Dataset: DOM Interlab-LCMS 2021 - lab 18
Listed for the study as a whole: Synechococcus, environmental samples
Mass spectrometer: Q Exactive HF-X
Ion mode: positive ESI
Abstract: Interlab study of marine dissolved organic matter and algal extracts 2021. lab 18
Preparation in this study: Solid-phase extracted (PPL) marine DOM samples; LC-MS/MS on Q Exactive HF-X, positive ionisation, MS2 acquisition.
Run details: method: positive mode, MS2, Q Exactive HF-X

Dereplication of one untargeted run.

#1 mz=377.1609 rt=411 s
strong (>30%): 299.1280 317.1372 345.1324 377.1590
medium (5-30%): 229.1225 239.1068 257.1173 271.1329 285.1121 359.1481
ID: Ion formula C20H25O7+; adduct and structure open.
Peaks:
  m/z 229.1225 C15H17O2+
  m/z 239.1068 C16H15O2+
  m/z 257.1173 C16H17O3+
  m/z 271.1329 C17H19O3+
  m/z 285.1121 C17H17O4+ (loss of C3H8O3)
  m/z 299.1280 C18H19O4+ (loss of C2H6O3)
  m/z 317.1372 C18H21O5+ (loss of C2H4O2)
  m/z 345.1324 C19H21O6+ (loss of CH4O)
  m/z 359.1481 C20H23O6+ (loss of H2O)
  m/z 377.1590 C20H25O7+ (precursor)

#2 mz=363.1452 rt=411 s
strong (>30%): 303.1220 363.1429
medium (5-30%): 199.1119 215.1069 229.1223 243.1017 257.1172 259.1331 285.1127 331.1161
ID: Ion formula C19H23O7+; adduct and structure open.
Peaks:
  m/z 199.1119 C14H15O+
  m/z 215.1069 C14H15O2+
  m/z 229.1223 C15H17O2+
  m/z 243.1017 C15H15O3+
  m/z 257.1172 C16H17O3+
  m/z 259.1331 C16H19O3+
  m/z 285.1127 C17H17O4+ (loss of C2H6O3)
  m/z 303.1220 C17H19O5+ (loss of C2H4O2)
  m/z 363.1429 C19H23O7+ (precursor)

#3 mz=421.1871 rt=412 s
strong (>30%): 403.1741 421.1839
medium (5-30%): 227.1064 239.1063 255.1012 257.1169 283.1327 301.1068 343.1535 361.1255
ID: C22H29O8+; most likely C22H28O8 as [M+H]+. No structure assigned.
Candidates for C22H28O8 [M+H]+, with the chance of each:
  COC1=C(OC)C(=O)C2(C)C(C1)CC1OC(=O)CC3C(CO)=C(OC)C(=O)C2C13C 0.06
  COC(=O)C(CC=O)C1(C)CCC2C(=O)OC(c3ccoc3)CC2(C)C1C(=O)OC 0.05
  something else 0.89
Peaks:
  m/z 227.1064 C15H15O2+
  m/z 239.1063 C16H15O2+
  m/z 255.1012 C16H15O3+
  m/z 257.1169 C16H17O3+
  m/z 283.1327 C18H19O3+
  m/z 301.1068 C17H17O5+
  m/z 343.1535 C20H23O5+ (loss of C2H6O3)
  m/z 403.1741 C22H27O7+ (loss of H2O)
  m/z 421.1839 C22H29O8+ (precursor)

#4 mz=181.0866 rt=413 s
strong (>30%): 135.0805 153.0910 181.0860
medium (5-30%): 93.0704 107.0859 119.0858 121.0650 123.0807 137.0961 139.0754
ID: Ion formula C10H13O3+; adduct and structure open.
Peaks:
  m/z 93.0704 C7H9+ (loss of C3H4O3)
  m/z 107.0859 C8H11+ (loss of C2H2O3)
  m/z 119.0858 C9H11+ (loss of CH2O3)
  m/z 121.0650 C8H9O+ (loss of C2H4O2)
  m/z 123.0807 C8H11O+ (loss of C2H2O2)
  m/z 135.0805 C9H11O+ (loss of CH2O2)
  m/z 137.0961 C9H13O+ (loss of CO2)
  m/z 139.0754 C8H11O2+ (loss of C2H2O)
  m/z 153.0910 C9H13O2+ (loss of CO)
  m/z 181.0860 C10H13O3+ (precursor)

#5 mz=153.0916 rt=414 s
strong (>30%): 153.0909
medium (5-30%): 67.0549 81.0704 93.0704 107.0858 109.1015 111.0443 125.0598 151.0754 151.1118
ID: Ion formula C9H13O2+; adduct and structure open. Possibly an in-source product of 4.
Peaks:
  m/z 67.0549 C5H7+ (loss of C4H6O2)
  m/z 81.0704 C6H9+ (loss of C3H4O2)
  m/z 93.0704 C7H9+ (loss of C2H4O2)
  m/z 107.0858 C8H11+ (loss of CH2O2)
  m/z 109.1015 C8H13+ (loss of CO2)
  m/z 111.0443 C6H7O2+ (loss of C3H6)
  m/z 125.0598 C7H9O2+ (loss of C2H4)
  m/z 153.0909 C9H13O2+ (precursor)

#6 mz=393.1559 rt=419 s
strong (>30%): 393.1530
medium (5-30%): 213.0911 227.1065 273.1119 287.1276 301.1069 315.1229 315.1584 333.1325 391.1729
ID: Ion formula C20H25O8+; adduct and structure open.
Peaks:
  m/z 213.0911 C14H13O2+
  m/z 227.1065 C15H15O2+
  m/z 273.1119 C16H17O4+
  m/z 287.1276 C17H19O4+
  m/z 301.1069 C17H17O5+ (loss of C3H8O3)
  m/z 315.1229 C18H19O5+ (loss of C2H6O3)
  m/z 315.1584 C19H23O4+ (loss of CH2O4)
  m/z 333.1325 C18H21O6+ (loss of C2H4O2)
  m/z 393.1530 C20H25O8+ (precursor)

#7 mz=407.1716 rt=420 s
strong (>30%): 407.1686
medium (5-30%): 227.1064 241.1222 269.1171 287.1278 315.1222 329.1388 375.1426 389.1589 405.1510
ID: C21H27O8+; most likely C21H26O8 as [M+H]+. No structure assigned.
Candidates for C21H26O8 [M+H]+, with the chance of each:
  Ailantinol A, COC(=O)C(C)C1CC(=O)OC2CC3C(C)=CC(=O)C(O)C3(C)C3C(=O)OCC213 0.30
  something else 0.70
Peaks:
  m/z 227.1064 C15H15O2+
  m/z 241.1222 C16H17O2+
  m/z 269.1171 C17H17O3+
  m/z 287.1278 C17H19O4+
  m/z 315.1222 C18H19O5+ (loss of C3H8O3)
  m/z 329.1388 C19H21O5+ (loss of C2H6O3)
  m/z 375.1426 C20H23O7+ (loss of CH4O)
  m/z 389.1589 C21H25O7+ (loss of H2O)
  m/z 407.1686 C21H27O8+ (precursor)

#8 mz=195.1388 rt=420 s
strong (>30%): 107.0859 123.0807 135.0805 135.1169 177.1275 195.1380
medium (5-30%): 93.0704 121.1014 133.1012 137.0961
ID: Ion formula C12H19O2+; adduct and structure open.
Peaks:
  m/z 93.0704 C7H9+
  m/z 107.0859 C8H11+ (loss of C4H8O2)
  m/z 121.1014 C9H13+ (loss of C3H6O2)
  m/z 123.0807 C8H11O+ (loss of C4H8O)
  m/z 133.1012 C10H13+ (loss of C2H6O2)
  m/z 135.0805 C9H11O+ (loss of C3H8O)
  m/z 135.1169 C10H15+ (loss of C2H4O2)
  m/z 137.0961 C9H13O+ (loss of C3H6O)
  m/z 177.1275 C12H17O+ (loss of H2O)
  m/z 195.1380 C12H19O2+ (precursor)

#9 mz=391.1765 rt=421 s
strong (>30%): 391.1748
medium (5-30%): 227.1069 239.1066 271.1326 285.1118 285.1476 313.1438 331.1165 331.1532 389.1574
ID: Ion formula C21H27O7+; adduct and structure open.
Peaks:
  m/z 227.1069 C15H15O2+
  m/z 239.1066 C16H15O2+
  m/z 271.1326 C17H19O3+
  m/z 285.1118 C17H17O4+
  m/z 285.1476 C18H21O3+
  m/z 313.1438 C19H21O4+ (loss of C2H6O3)
  m/z 331.1165 C18H19O6+ (loss of C3H8O)
  m/z 331.1532 C19H23O5+ (loss of C2H4O2)
  m/z 391.1748 C21H27O7+ (precursor)

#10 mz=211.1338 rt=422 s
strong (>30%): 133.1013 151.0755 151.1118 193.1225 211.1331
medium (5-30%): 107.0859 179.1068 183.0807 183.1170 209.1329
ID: Ion formula C12H19O3+; adduct and structure open.
Peaks:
  m/z 107.0859 C8H11+
  m/z 133.1013 C10H13+ (loss of C2H6O3)
  m/z 151.0755 C9H11O2+ (loss of C3H8O)
  m/z 151.1118 C10H15O+ (loss of C2H4O2)
  m/z 179.1068 C11H15O2+ (loss of CH4O)
  m/z 193.1225 C12H17O2+ (loss of H2O)
  m/z 211.1331 C12H19O3+ (precursor)

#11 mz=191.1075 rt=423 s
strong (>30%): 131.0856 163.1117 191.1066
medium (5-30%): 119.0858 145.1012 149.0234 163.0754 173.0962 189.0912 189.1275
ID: Ion formula C12H15O2+; adduct and structure open.
Peaks:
  m/z 119.0858 C9H11+ (loss of C3H4O2)
  m/z 131.0856 C10H11+ (loss of C2H4O2)
  m/z 145.1012 C11H13+ (loss of CH2O2)
  m/z 163.0754 C10H11O2+ (loss of C2H4)
  m/z 163.1117 C11H15O+ (loss of CO)
  m/z 173.0962 C12H13O+ (loss of H2O)
  m/z 191.1066 C12H15O2+ (precursor)

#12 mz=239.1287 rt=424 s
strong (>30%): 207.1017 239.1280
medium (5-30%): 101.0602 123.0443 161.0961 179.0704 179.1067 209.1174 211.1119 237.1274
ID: C13H19O4+; most likely C13H18O4 as [M+H]+. No structure assigned.
Peaks:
  m/z 101.0602 C5H9O2+
  m/z 123.0443 C7H7O2+
  m/z 161.0961 C11H13O+ (loss of C2H6O3)
  m/z 179.0704 C10H11O3+ (loss of C3H8O)
  m/z 179.1067 C11H15O2+ (loss of C2H4O2)
  m/z 207.1017 C12H15O3+ (loss of CH4O)
  m/z 209.1174 C12H17O3+ (loss of CH2O)
  m/z 239.1280 C13H19O4+ (precursor)
